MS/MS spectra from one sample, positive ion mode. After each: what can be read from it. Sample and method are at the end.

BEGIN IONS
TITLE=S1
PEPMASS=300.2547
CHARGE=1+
81.070 3
85.102 2
86.061 100 C4H8NO+
87.045 22 C4H7O2+
87.064 4
95.086 7 C7H11+
104.071 17 C4H10NO2+
109.102 2
END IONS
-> The ion is C17H34NO3+. Confidence 1.00. Retention time: 7.1 min.

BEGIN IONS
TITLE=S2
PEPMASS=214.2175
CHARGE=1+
81.070 1 C6H9+
83.086 1 C6H11+
86.060 1 C4H8NO+
88.076 15 C4H10NO+
95.087 1 C7H11+
97.066 1 C6H9O+
97.101 1 C7H13+
100.079 1
102.091 15 C5H12NO+
103.096 1
109.104 2
111.080 1 C7H11O+
114.093 2 C6H12NO+
116.108 5 C6H14NO+
130.122 3
144.139 2 C8H18NO+
158.155 2 C9H20NO+
170.191 1 C11H24N+
214.218 100 C13H28NO+ (precursor)
END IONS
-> The ion is C13H28NO+. Class: Fatty Acyls. Confidence 1.00. Retention time: 7.3 min.

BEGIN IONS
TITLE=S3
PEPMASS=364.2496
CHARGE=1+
95.087 2
122.062 3
123.046 3
133.030 2
139.040 33 C7H7O3+
140.042 3
150.056 14 C8H8NO2+
151.040 100 C8H7O3+
152.043 8
168.067 7 C8H10NO3+
214.217 7 C13H28NO+
END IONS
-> The ion is C21H34NO4+. Confidence 0.99. Retention time: 7.4 min.

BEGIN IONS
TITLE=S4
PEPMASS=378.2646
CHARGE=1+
91.055 5 C7H7+
119.050 12 C8H7O+
123.045 18
136.076 100 C8H10NO+
137.080 10
147.045 13 C9H7O2+
165.055 56 C9H9O3+
166.059 6
182.082 24 C9H12NO3+
183.085 3
END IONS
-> Neutral formula C22H35NO4 ([M+H]+); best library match Tyr-C13:0, SMILES CCCCCCCCCCCCC(=O)NC(Cc1ccc(O)cc1)C(=O)O. Branching and double-bond position are not determined by this spectrum. Retention time: 7.1 min.

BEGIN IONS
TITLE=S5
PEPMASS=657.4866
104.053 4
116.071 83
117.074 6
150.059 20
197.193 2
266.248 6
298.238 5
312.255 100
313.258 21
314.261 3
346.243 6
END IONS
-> Not annotated. Retention time: 7.6 min.

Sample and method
Instrument: maXis
Method: LC-MS/MS positive mode, maXis Q-ToF
Material: synthetic N-acyl amide mixture from C13:0 fatty acid
Run type: standard
Dataset: Synthetic mixtures of acyl amides
